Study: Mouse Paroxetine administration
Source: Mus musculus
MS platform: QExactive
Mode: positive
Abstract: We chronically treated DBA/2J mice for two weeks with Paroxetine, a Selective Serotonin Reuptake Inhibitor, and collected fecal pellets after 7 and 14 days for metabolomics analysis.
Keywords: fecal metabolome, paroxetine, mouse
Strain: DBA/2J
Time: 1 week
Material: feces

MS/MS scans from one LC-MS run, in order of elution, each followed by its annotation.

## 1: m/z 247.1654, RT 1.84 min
Top (> 60 %)	146.1176 [C7H16NO2+]
High (25–60 %)	86.0965 [C5H12N+] 74.0603 [C3H8NO+]
Mid (5–25 %)	247.1653 [C11H23N2O4+ precursor] 202.0861 187.1441 [C9H19N2O2+ loss of C2H4O2] 147.1211 123.0791 87.0998 84.0809 [C5H10N+] 84.0445 [C4H6NO+] 56.0500 [C3H6N+]
Low (≤ 5 %)	229.1545 [C11H21N2O3+ loss of H2O] 169.1335 [C9H17N2O+ loss of C2H6O3] 101.0710 [C4H9N2O+] 58.0656 [C3H8N+]
Call: Level 3: related to the [M+H]+ ion of Thr-Ile, CCC(C)C(NC(=O)C(N)C(C)O)C(=O)O, with +CH2 (+14.0157 Da). (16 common, 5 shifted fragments) Ion C11H23N2O4+, neutral C11H22N2O4. Most simply one more CH2 (methylated form or homolog), position undetermined. Treat the relationship as a lead only.

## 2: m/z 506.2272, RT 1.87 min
Top (> 60 %)	104.0529 [C4H10NS+]
High (25–60 %)	246.0907 243.1339 [C11H19N2O4+] 86.0966 [C5H12N+] 70.0655 [C4H8N+] 56.0500 [C3H6N+]
Mid (5–25 %)	375.1341 [C14H23N4O6S+] 358.1084 270.1454 [C12H20N3O4+] 263.1395 [C14H19N2O3+] 261.1444 [C11H21N2O5+] 247.0923 244.0932 [C9H14N3O5+] 242.1506 [C11H20N3O3+] 229.0644 228.1345 [C10H18N3O3+] 226.0825 [C9H12N3O4+] 216.0981 [C8H14N3O4+] 201.0693 200.1394 [C9H18N3O2+] 197.1285 [C10H17N2O2+] 181.0609 [C8H9N2O3+] 136.0758 [C8H10NO+] 132.1019 [C6H14NO2+] 120.0809 [C8H10N+] 116.0706 [C5H10NO2+] 110.0714 [C5H8N3+] 102.0550 [C4H8NO2+] 87.0553 [C3H7N2O+] 84.0809 [C5H10N+] 84.0446 [C4H6NO+] 74.0604 [C3H8NO+] 72.0811 [C4H10N+] 61.0111 [C2H5S+]
Low (≤ 5 %)	375.1876 [C15H27N4O7+] 159.0921 [C10H11N2+]
Call: Ion C20H36N5O8S+, likely [M+H]+ of C20H35N5O8S; structure open. Likely class: Polypeptides.
Structure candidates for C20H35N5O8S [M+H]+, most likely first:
- CCC(C)C(NC(=O)C(CCC(=O)O)NC(=O)C(CC(N)=O)NC(=O)C(N)CCSC)C(=O)O (in silico) 0.09
- CSCCC(N)C(=O)NC(CC(N)=O)C(=O)NC(CCC(=O)O)C(=O)NC(CC(C)C)C(=O)O (in silico) 0.06
- something else 0.85

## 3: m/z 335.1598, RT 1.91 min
Top (> 60 %)	291.1699 [C16H23N2O3+ loss of CO2]
High (25–60 %)	335.1599 [C17H23N2O5+ precursor]
Mid (5–25 %)	292.1730 273.1595 [C16H21N2O2+ loss of CH2O3] 263.1388 [C14H19N2O3+ loss of C3H4O2] 191.1179 [C11H15N2O+] 86.0966 [C5H12N+] 70.0654 [C4H8N+]
Call: The ion is C17H23N2O5+. This ion alone may not settle the call.

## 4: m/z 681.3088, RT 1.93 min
Top (> 60 %)	279.1336 [C14H19N2O4+] 70.0655 [C4H8N+]
Mid (5–25 %)	385.1721 286.1031 [C11H16N3O6+] 280.1372 268.0926 [C11H14N3O5+] 250.0824 [C11H12N3O4+] 199.0711 [C8H11N2O4+] 181.0609 [C8H9N2O3+] 102.0549 [C4H8NO2+] 86.0965 [C5H12N+] 72.0811 [C4H10N+] 60.0449 [C2H6NO+]
Low (≤ 5 %)	304.1136 159.1129 [C7H15N2O2+] 141.1023 [C7H13N2O+] 120.0808 [C8H10N+] 116.0706 [C5H10NO2+] 84.0444 [C4H6NO+]
Call: Ion C30H45N6O12+, likely [M+H]+ of C30H44N6O12; structure open. Likely class: Polypeptides.
Structure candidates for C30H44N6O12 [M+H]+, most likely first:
- CC(C)C(NC(=O)C(CO)NC(=O)C(CO)NC(=O)C(N)CCC(=O)O)C(=O)N1CCCC1C(=O)NC(Cc1ccc(O)cc1)C(=O)O (in silico) 0.19
- something else 0.81

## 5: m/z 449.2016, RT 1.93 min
Top (> 60 %)	187.1078 [C8H15N2O3+] 70.0655 [C4H8N+]
High (25–60 %)	86.0966 [C5H12N+]
Mid (5–25 %)	279.1335 [C14H19N2O4+] 235.1074 [C12H15N2O3+] 188.1112 155.0816 [C7H11N2O2+] 136.0757 [C8H10NO+] 127.0867 [C6H11N2O+] 120.0809 [C8H10N+] 116.0707 [C5H10NO2+] 84.0809 [C5H10N+] 84.0446 [C4H6NO+] 72.0811 [C4H10N+]
Low (≤ 5 %)	263.1387 [C14H19N2O3+] 201.1240 [C9H17N2O3+] 129.1023 [C6H13N2O+] 110.0714 [C5H8N3+] 104.0528 87.0999 71.0688
Call: Ion C21H29N4O7+, likely [M+H]+ of C21H28N4O7; structure open. Likely class: Polypeptides.
Structure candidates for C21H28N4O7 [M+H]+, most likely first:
- CC(NC(=O)C1CCCN1C(=O)C(Cc1ccccc1)NC(=O)C(N)CC(=O)O)C(=O)O (in silico) 0.12
- something else 0.88

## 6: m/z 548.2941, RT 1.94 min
Top (> 60 %)	201.1234 [C9H17N2O3+]
High (25–60 %)	229.1184 [C10H17N2O4+] 203.1027 [C8H15N2O4+] 116.0707 [C5H10NO2+] 86.0966 [C5H12N+] 74.0603 [C3H8NO+] 70.0655 [C4H8N+]
Mid (5–25 %)	413.2026 [C18H29N4O7+] 330.1660 [C14H24N3O6+] 320.1815 [C13H26N3O6+] 312.1547 [C14H22N3O5+] 302.1706 [C13H24N3O5+] 284.1606 [C13H22N3O4+] 263.1389 [C14H19N2O3+] 258.1449 [C11H20N3O4+] 219.1342 [C9H19N2O4+] 215.1391 [C10H19N2O3+] 202.1268 185.0921 [C8H13N2O3+] 183.1131 [C9H15N2O2+] 175.1079 [C7H15N2O3+] 173.1287 [C8H17N2O2+] 159.1130 [C7H15N2O2+] 159.0765 [C6H11N2O3+] 157.0972 [C7H13N2O2+] 156.1023 [C8H14NO2+] 141.1022 [C7H13N2O+] 130.0864 [C6H12NO2+] 120.0808 [C8H10N+] 118.0863 [C5H12NO2+] 84.0810 [C5H10N+] 84.0446 [C4H6NO+] 72.0811 [C4H10N+]
Low (≤ 5 %)	187.1078 [C8H15N2O3+] 88.0395 [C3H6NO2+] 56.0500 [C3H6N+]
Call: Ion C23H42N5O10+, likely [M+H]+ of C23H41N5O10; structure open. Likely class: Carboxylic acids and derivatives.

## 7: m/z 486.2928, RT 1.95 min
Top (> 60 %)	215.1393 [C10H19N2O3+]
High (25–60 %)	70.0655 [C4H8N+]
Mid (5–25 %)	302.1706 [C13H24N3O5+] 284.1599 [C13H22N3O4+] 216.1427 185.1283 [C9H17N2O2+] 185.0922 [C8H13N2O3+] 157.1335 [C8H17N2O+] 157.0973 [C7H13N2O2+] 86.0965 [C5H12N+] 72.0811 [C4H10N+]
Call: Ion C22H40N5O7+, likely [M+H]+ of C22H39N5O7; structure open.
Structure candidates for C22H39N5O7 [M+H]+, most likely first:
- CC(C)CC(NC(=O)C(C)N)C(=O)NC(CO)C(=O)N1CCCC1C(=O)NC(C(=O)O)C(C)C (in silico) 0.06
- CC(C)CC(N)C(=O)NC(C)C(=O)NC(CO)C(=O)N1CCCC1C(=O)NC(C(=O)O)C(C)C (in silico) 0.06
- something else 0.88

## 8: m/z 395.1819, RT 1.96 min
Top (> 60 %)	359.1606 [C19H23N2O5+ loss of 2 H2O] 341.1500 [C19H21N2O4+ loss of 3 H2O] 234.1126 [C13H16NO3+]
High (25–60 %)	237.1234 [C12H17N2O3+] 198.0914 [C13H12NO+] 120.0809 [C8H10N+] 116.0707 [C5H10NO2+] 86.0966 [C5H12N+] 70.0655 [C4H8N+]
Mid (5–25 %)	377.1712 [C19H25N2O6+ loss of H2O] 360.1630 342.1535 263.1387 [C14H19N2O3+] 252.1230 [C13H18NO4+] 244.0967 [C14H14NO3+] 235.1160 233.1652 [C14H21N2O+] 216.1026 [C13H14NO2+] 200.1073 [C13H14NO+] 199.0943 194.0812 [C10H12NO3+] 174.0913 [C11H12NO+] 171.0806 [C12H11O+] 156.0802 [C11H10N+] 144.0810 [C10H10N+] 136.0757 [C8H10NO+] 132.0810 [C9H10N+] 130.0652 [C9H8N+] 118.0863 [C5H12NO2+] 114.0551 [C5H8NO2+] 110.0713 101.0711 [C4H9N2O+] 91.0542 [C7H7+] 84.0810 [C5H10N+] 84.0446 [C4H6NO+] 72.0811 [C4H10N+]
Call: Ion C19H27N2O7+, likely [M+H]+ of C19H26N2O7; structure open. Likely class: Carboxylic acids and derivatives.

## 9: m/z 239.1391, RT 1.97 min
Top (> 60 %)	134.0965 [C9H12N+]
High (25–60 %)	197.1285 [C10H17N2O2+ loss of C2H2O]
Mid (5–25 %)	239.1404 [C12H19N2O3+ precursor] 135.1000 130.0863 [C6H12NO2+] 89.0598 84.0809 [C5H10N+]
Low (≤ 5 %)	133.0860
Call: Ion C12H19N2O3+, likely [M+H]+ of C12H18N2O3; structure open. Likely class: Carboxylic acids and derivatives.
Structure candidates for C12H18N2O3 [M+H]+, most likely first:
- CC(=O)NC(CCCCn1cccc1)C(=O)O (in silico) 0.13
- CC(=O)c1cccn1CCCCC(N)C(=O)O (in silico) 0.06
- something else 0.81

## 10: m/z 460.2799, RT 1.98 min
Top (> 60 %)	147.0765 [C5H11N2O3+] 86.0966 [C5H12N+]
High (25–60 %)	260.1604 [C11H22N3O4+] 201.1234 [C9H17N2O3+] 173.1286 [C8H17N2O2+] 130.0499 [C5H8NO3+]
Mid (5–25 %)	314.2065 [C15H28N3O4+] 261.1637 243.1338 [C11H19N2O4+] 186.1242 [C8H16N3O2+] 101.0711 [C4H9N2O+] 87.0554 [C3H7N2O+] 84.0445 [C4H6NO+] 72.0811 [C4H10N+] 70.0655 [C4H8N+]
Low (≤ 5 %)	215.1391 [C10H19N2O3+] 214.1190 [C9H16N3O3+] 174.1321 132.1019 [C6H14NO2+] 116.0707 [C5H10NO2+] 87.0999 84.0809 [C5H10N+]
Call: Ion C20H38N5O7+, likely [M+H]+ of C20H37N5O7; structure open.

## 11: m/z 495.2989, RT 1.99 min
Top (> 60 %)	495.2972 [C28H39N4O4+ precursor]
High (25–60 %)	112.1122 [C7H14N+] 100.0758 [C5H10NO+] 86.0966 [C5H12N+] 84.0810 [C5H10N+] 70.0655 [C4H8N+]
Mid (5–25 %)	478.2702 [C28H36N3O4+ loss of NH3] 467.2733 466.2705 [C27H36N3O4+ loss of CH3N] 452.2551 [C26H34N3O4+ loss of C2H5N] 421.2120 [C25H29N2O4+ loss of C3H10N2] 271.0960 [C16H15O4+] 253.0863 [C16H13O3+] 225.0912 [C15H13O2+] 213.0908 [C14H13O2+] 155.1180 [C8H15N2O+] 136.0759 [C8H10NO+] 129.1388 [C7H17N2+] 120.0809 [C8H10N+] 116.0707 [C5H10NO2+] 110.0714 [C5H8N3+] 102.0551 [C4H8NO2+] 98.0966 [C6H12N+] 84.0446 [C4H6NO+] 72.0811 [C4H10N+] 56.0500 [C3H6N+]
Low (≤ 5 %)	350.1767 [C22H24NO3+] 277.1182 [C14H17N2O4+] 201.1223 [C9H17N2O3+] 173.1285 [C8H17N2O2+] 169.1339 [C9H17N2O+] 129.1019 [C6H13N2O+] 113.0711 [C5H9N2O+] 98.0605 [C5H8NO+] 74.0602 [C3H8NO+] 58.0657 [C3H8N+]
Call: Ion C28H39N4O4+, likely [M+H]+ of C28H38N4O4; structure open. Likely class: Macrolactams.
Structure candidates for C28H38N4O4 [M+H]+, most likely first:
- O=C1CC2NCCCNCCCCN(CCCN1)C(=O)CCc1ccc(O)c(c1)Oc1ccc2cc1 (in silico) 0.17
- O=C1CC2NCCCNCCCCN(CCCN1)C(=O)C(Cc1ccc(O)cc1)c1cc2ccc1O (in silico) 0.03
- something else 0.80

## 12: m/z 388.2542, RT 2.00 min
Top (> 60 %)	133.0860 [C6H13O3+] 89.0598 [C4H9O2+]
High (25–60 %)	86.0966 70.0655
Mid (5–25 %)	371.2278 [C16H35O9+ loss of NH3] 219.1344 201.1233 189.1234 177.1123 [C8H17O4+] 173.1286 157.0972 143.1180 132.1020 129.1022 120.0808 116.0707 110.0714 84.0809 74.0603 72.0811
Low (≤ 5 %)	233.1493 166.0863 [C9H12NO2+] 134.0893
Call: The ion is C16H38NO9+. Likely class: Organooxygen compounds.

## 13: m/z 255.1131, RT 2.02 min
Top (> 60 %)	255.1129 [C15H15N2O2+ precursor]
High (25–60 %)	211.1231 [C14H15N2+ loss of CO2]
Mid (5–25 %)	212.1265 209.1076 [C14H13N2+ loss of CH2O2] 183.0916 [C12H11N2+ loss of C3H4O2] 182.0965 [C13H12N+ loss of C2H3NO2] 181.0760 [C12H9N2+ loss of C3H6O2] 168.0809 [C12H10N+ loss of C3H5NO2]
Low (≤ 5 %)	210.1115 194.0968 [C14H12N+ loss of CH3NO2] 184.0957 182.0797 178.0865 [C10H12NO2+ loss of C5H3N] 156.0809 [C11H10N+ loss of C4H5NO2] 150.0917 [C9H12NO+] 86.0965 84.0809 [C5H10N+]
Call: Ion C15H15N2O2+, likely [M+H]+ of C15H14N2O2; structure open.

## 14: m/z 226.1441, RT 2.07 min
Top (> 60 %)	109.1013 [C8H13+]
High (25–60 %)	123.1169 [C9H15+] 76.0396 [C2H6NO2+]
Mid (5–25 %)	226.1438 [C12H20NO3+ precursor] 180.1384 [C11H18NO+ loss of CH2O2] 170.0813 [C8H12NO3+ loss of C4H8] 158.0813 [C7H12NO3+ loss of C5H8] 151.1119 [C10H15O+ loss of C2H5NO2] 110.1046 107.0856 [C8H11+] 81.0701 [C6H9+] 69.0702 [C5H9+] 67.0546 [C5H7+]
Low (≤ 5 %)	133.1012 [C10H13+ loss of C2H7NO3] 124.0758 [C7H10NO+] 112.0757 [C6H10NO+] 83.0493 [C5H7O+]
Call: The ion is C12H20NO3+. Likely class: Carboxylic acids and derivatives.

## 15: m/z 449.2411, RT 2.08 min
Top (> 60 %)	215.1394 [C10H19N2O3+] 70.0655 [C4H8N+]
Mid (5–25 %)	216.1428 207.1129 [C11H15N2O2+] 120.0808 [C8H10N+] 86.0966 [C5H12N+]
Low (≤ 5 %)	162.0915 [C10H12NO+] 72.0811 [C4H10N+]
Call: Ion C22H33N4O6+, likely [M+H]+ of C22H32N4O6; structure open. Likely class: Polypeptides.
Structure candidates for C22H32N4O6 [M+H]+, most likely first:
- CC(C)C(NC(=O)C1CCCN1C(=O)C(CO)NC(=O)C(N)Cc1ccccc1)C(=O)O (in silico) 0.17
- CC(C)C(NC(=O)C1CCCN1C(=O)C(Cc1ccccc1)NC(=O)C(N)CO)C(=O)O (in silico) 0.03
- something else 0.80

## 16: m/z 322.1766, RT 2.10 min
Top (> 60 %)	120.0809 [C8H10N+]
Mid (5–25 %)	322.1767 [C16H24N3O4+ precursor] 205.0974 [C11H13N2O2+] 177.1025 [C10H13N2O+] 175.1078 [C7H15N2O3+] 166.0865 [C9H12NO2+] 129.1023 [C6H13N2O+] 124.0760 [C7H10NO+] 121.0842 118.0863 [C5H12NO2+] 116.0706 [C5H10NO2+] 86.0966 [C5H12N+] 84.0810 [C5H10N+] 72.0811 [C4H10N+] 70.0655 [C4H8N+]
Call: Ion C16H24N3O4+, likely [M+H]+ of C16H23N3O4; structure open.

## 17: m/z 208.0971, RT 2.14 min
Top (> 60 %)	108.0444 [C6H6NO+] 101.0598 [C5H9O2+]
High (25–60 %)	180.1020 [C10H14NO2+ loss of CO] 122.0601 [C7H8NO+ loss of C4H6O2] 120.0808 [C8H10N+ loss of C3H4O3] 55.0548 [C4H7+]
Mid (5–25 %)	208.0968 [C11H14NO3+ precursor] 181.1057 162.0914 [C10H12NO+ loss of CH2O2] 150.0915 [C9H12NO+ loss of C2H2O2] 149.0962 [C10H13O+ loss of CHNO2] 148.0757 [C9H10NO+ loss of C2H4O2] 134.0963 [C9H12N+ loss of C2H2O3] 112.0757 [C6H10NO+ loss of C5H4O2] 109.0477 94.0652 [C6H8N+] 84.9598 83.0493 [C5H7O+] 80.0497 [C5H6N+] 59.0496 [C3H7O+]
Low (≤ 5 %)	143.9969 131.0858 [C10H11+ loss of CH3NO3]
Call: The ion is C11H14NO3+.

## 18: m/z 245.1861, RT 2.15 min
Top (> 60 %)	86.0966 [C5H12N+]
Mid (5–25 %)	245.1858 [C12H25N2O3+ precursor] 140.1071 [C8H14NO+] 132.1020 [C6H14NO2+] 117.0547 [C5H9O3+] 87.0999 72.0811 [C4H10N+] 69.0702 [C5H9+]
Low (≤ 5 %)	181.1101 177.0226 130.0864 [C6H12NO2+] 84.0809 [C5H10N+]
Call: Ion C12H25N2O3+, likely [M+H]+ of C12H24N2O3; structure open. Likely class: Carboxylic acids and derivatives.
Structure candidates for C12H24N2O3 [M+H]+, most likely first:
- Isoleucylisoleucine, CCC(C)C(N)C(=O)NC(C(=O)O)C(C)CC 0.06
- Leucylleucine, CC(C)CC(N)C(=O)NC(CC(C)C)C(=O)O 0.05
- H-Leu-Ile-OH, CCC(C)C(NC(=O)C(N)CC(C)C)C(=O)O 0.05
- H-Ile-Leu-OH, CCC(C)C(N)C(=O)NC(CC(C)C)C(=O)O 0.04
- something else 0.80
